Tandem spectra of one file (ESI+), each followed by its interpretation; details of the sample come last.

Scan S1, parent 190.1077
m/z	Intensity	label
69.070	2	C5H9+ (loss of C3H7NO4)
72.081	13	C4H10N+ (loss of C4H6O4)
74.060	2	C3H8NO+ (loss of C5H8O3)
84.081	5	C5H10N+ (loss of C3H6O4)
85.065	7	C5H9O+ (loss of C3H7NO3)
86.096	100	C5H12N+ (loss of C3H4O4)
87.100	11
102.091	6
118.086	4	C5H12NO2+ (loss of C3H4O2)
143.127	2
144.102	14	C7H14NO2+ (loss of CH2O2)
148.097	3	C6H14NO3+ (loss of C2H2O)
What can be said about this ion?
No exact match. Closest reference: Gly-Ile, CCC(C)C(NC(=O)CN)C(=O)O ([M+H]+ 189.1234), shifted by +0.9840 (+O -HN). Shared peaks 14, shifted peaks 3. Likely C8H15NO4, observed as [M+H]+. Reads as NH replaced by O (such as amide to acid). The scaffold is a hypothesis. It comes off at 31 s.

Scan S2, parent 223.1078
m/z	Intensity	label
60.045	4
70.065	7	C4H8N+ (loss of C7H7NO3)
72.081	6	C4H10N+ (loss of C7H5NO3)
84.081	7	C5H10N+ (loss of C6H5NO3)
86.096	9	C5H12N+ (loss of C6H3NO3)
93.070	7	C7H9+ (loss of C4H6N2O3)
107.086	7	C8H11+ (loss of C3H4N2O3)
120.081	100	C8H10N+ (loss of C3H5NO3)
121.084	9
121.101	9	C9H13+ (loss of C2H2N2O3)
129.102	5
136.076	21	C8H10NO+ (loss of C3H5NO2)
155.975	11
165.055	9	C9H9O3+ (loss of C2H6N2)
166.086	53	C9H12NO2+ (loss of C2H3NO)
167.090	8
177.102	20	C10H13N2O+ (loss of CH2O2)
177.956	7
178.088	5
182.084	4
200.973	10
223.110	4	precursor
Identity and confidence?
Ion C11H15N2O3+, likely [M+H]+ of C11H14N2O3; structure open. It comes off at 77 s.
Possible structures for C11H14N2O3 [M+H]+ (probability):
  11% Glycyl-phenylalanine, NCC(=O)NC(Cc1ccccc1)C(=O)O
  89% not listed

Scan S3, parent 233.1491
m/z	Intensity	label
56.050	9	C3H6N+ (loss of C7H15NO4)
60.045	17	C2H6NO+ (loss of C8H15NO3)
69.070	14	C5H9+ (loss of C5H12N2O4)
70.065	43	C4H8N+ (loss of C6H13NO4)
72.081	43	C4H10N+ (loss of C6H11NO4)
74.060	33	C3H8NO+ (loss of C7H13NO3)
84.044	15	C4H6NO+ (loss of C6H15NO3)
84.081	23	C5H10N+ (loss of C5H11NO4)
86.096	100	C5H12N+ (loss of C5H9NO4)
87.100	8
104.071	9
110.071	38
120.081	11	C8H10N+ (loss of C2H11NO4)
129.102	14	C6H13N2O+ (loss of C4H8O3)
132.102	10	C6H14NO2+ (loss of C4H7NO2)
146.118	33
151.076	10
156.077	21
169.086	8
173.128	20
187.147	7
233.150	11	precursor
What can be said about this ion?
Formula C10H20N2O4, ion [M+H]+. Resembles Threonylleucine (CC(C)CC(NC(=O)C(N)C(C)O)C(=O)O) but not peak for peak; possibly an isomer. It comes off at 103 s.

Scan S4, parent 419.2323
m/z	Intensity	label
70.065	100	C4H8N+
72.081	24	C4H10N+
74.061	5	C3H8NO+
84.045	6	C4H6NO+
84.081	7	C5H10N+
86.096	42	C5H12N+
110.071	7	C5H8N3+
116.072	7
120.081	49	C8H10N+
129.102	9	C6H13N2O+
136.076	9	C8H10NO+
148.076	5	C9H10NO+
156.079	5
166.086	13	C9H12NO2+
177.103	7	C10H13N2O+
205.098	5	C11H13N2O2+
215.139	68	C10H19N2O3+
216.142	8
263.139	23	C14H19N2O3+ (loss of C7H12N2O2)
264.142	5
296.136	15	C14H20N2O5+•
319.164	5	C17H23N2O4+ (loss of C4H8N2O)
Best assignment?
Ion C21H31N4O5+, likely [M+H]+ of C21H30N4O5; structure open. Class: Polypeptides. It comes off at 152 s.
Possible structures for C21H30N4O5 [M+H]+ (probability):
  22% CC(C)C(NC(=O)C1CCCN1C(=O)C(Cc1ccccc1)NC(=O)CN)C(=O)O (in silico)
  78% not listed

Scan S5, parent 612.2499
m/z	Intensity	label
70.065	68	C4H8N+
72.081	36	C4H10N+
86.096	81	C5H12N+
120.081	35	C8H10N+
126.022	98	C2H8NO3S+
126.055	17	C6H8NO2+
136.078	22
180.105	18	C7H18NO2S+
208.067	32
209.132	17	C16H17+
211.148	18	C16H19+
215.143	15	C15H19O+
227.143	21	C16H19O+
229.155	22
253.162	18	C15H25OS+
317.226	34	C24H29+
335.237	100	C24H31O+
336.240	32
353.254	17
460.251	60	C23H40O7S+•
461.255	23
478.264	45
What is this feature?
Ion C26H46NO11S2+, likely [M+H]+ of C26H45NO11S2; structure open. It comes off at 172 s.

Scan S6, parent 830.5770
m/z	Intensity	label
199.148	4	C15H19+
213.164	8	C16H21+
227.143	6	C16H19O+
231.174	7	C16H23O+
243.137	6	C16H19O2+
245.153	7	C16H21O2+
259.169	4
271.169	5	C18H23O2+
307.241	6	C23H31+
317.226	5	C24H29+
325.252	13	C23H33O+
335.236	13	C24H31O+
343.263	4	C23H35O2+
353.247	69	C24H33O2+
354.250	17
371.258	99	C24H35O3+
372.261	26
389.268	81	C24H37O4+
390.272	21
407.279	100	C24H39O5+
408.282	27
424.305	4
What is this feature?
Composition C48H80NO10+; not identified further. Another ion of the same compound would help confirm this. It comes off at 246 s.

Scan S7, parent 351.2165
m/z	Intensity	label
81.070	55	C6H9+
93.070	37	C7H9+
95.085	56	C7H11+
105.070	56	C8H9+
107.085	70	C8H11+
109.101	49	C8H13+
119.086	52	C9H11+
121.101	39	C9H13+
131.086	37	C10H11+
133.101	61	C10H13+
135.117	34	C10H15+
145.101	80	C11H13+
147.117	73	C11H15+
157.101	35	C12H13+ (loss of C8H18O5)
159.117	100	C12H15+ (loss of C8H16O5)
161.132	56	C12H17+ (loss of C8H14O5)
173.133	33	C13H17+ (loss of C7H14O5)
185.133	38	C14H17+ (loss of C6H14O5)
199.148	52	C15H19+ (loss of C5H12O5)
213.164	93	C16H21+ (loss of C4H10O5)
245.153	41	C16H21O2+ (loss of C4H10O3)
337.252	34
Which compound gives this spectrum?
Level 3: related to the [M+H]+ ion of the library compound, CC1=CC(=O)C(=O)C(C)CC(CO)C(C)CC2C=C(C)C2CC1, with +O2 (+31.9898 Da). 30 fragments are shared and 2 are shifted. So [M+H]+ of C20H30O5. The scaffold is a hypothesis. It comes off at 263 s.

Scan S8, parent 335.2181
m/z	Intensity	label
67.055	4	C5H7+
69.071	4	C5H9+
81.070	9	C6H9+
93.071	5	C7H9+
95.085	9	C7H11+
107.086	6	C8H11+
109.101	8	C8H13+
119.086	5	C9H11+
121.101	6	C9H13+
123.118	4
131.086	5	C10H11+
133.102	5	C10H13+
145.103	4
147.119	5
159.119	4
173.133	5	C13H17+ (loss of C5H15NaO4)
271.205	9
289.215	7	C17H30NaO2+ (loss of CH2O2)
301.220	4
317.218	4
319.237	4
335.218	100	precursor
Best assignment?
Ion C18H32NaO4+, likely [M+Na]+ of C18H32O4; structure open. Another ion of the same compound would help confirm this. It comes off at 296 s.

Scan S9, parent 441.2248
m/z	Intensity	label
57.070	7	C4H9+
69.070	12	C5H9+
71.086	9	C5H11+
81.070	16	C6H9+
83.086	6	C6H11+
85.102	5	C6H13+
87.044	8	C4H7O2+
89.060	9
93.070	7	C7H9+
95.086	17	C7H11+
107.086	9	C8H11+
109.101	17	C8H13+
121.065	6	C8H9O+
121.101	8	C9H13+
123.117	9	C9H15+
135.117	8	C10H15+
149.096	64	C10H13O+
165.091	100	C10H13O2+
166.095	6
203.107	5	C13H15O2+
205.123	10	C13H17O2+
441.225	93	precursor
Best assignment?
Composition C24H34NaO6+; not identified further. Another ion of the same compound would help confirm this. It comes off at 322 s.

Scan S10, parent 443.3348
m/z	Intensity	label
57.071	1	C4H9+
59.050	2	C3H7O+
69.071	2	C5H9+
73.047	3
81.070	3	C6H9+
83.086	2	C6H11+
91.057	10
95.086	3	C7H11+
97.102	2	C7H13+
109.102	3	C8H13+
121.102	1	C9H13+
123.118	2
135.119	1
149.096	11	C10H13O+
165.091	26	C10H13O2+
167.055	4	C5H11O6+
179.070	15
180.076	2
187.112	2
205.123	2
359.029	8
443.334	100	precursor
Annotation?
Ion C23H48NaO6+, likely [M+Na]+ of C23H48O6; structure open. Another ion of the same compound would help confirm this. It comes off at 336 s.

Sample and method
Sample origin: Mus musculus
Mass spectrometer: Q-Exactive
Preparation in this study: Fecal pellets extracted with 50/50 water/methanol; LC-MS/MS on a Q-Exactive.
Latitude and longitude as deposited: 32.84 N, 117.26 W
Cage: 4
Extract: 50/50 water/methanol
Setting: On counter
Treatment: room air control
Dose: 8 weeks
Material: feces
Time: collection 12
Genotype: LDLR knockout
Medium: high-fat diet
Data set: Mouse Fecal Metabolites
MassIVE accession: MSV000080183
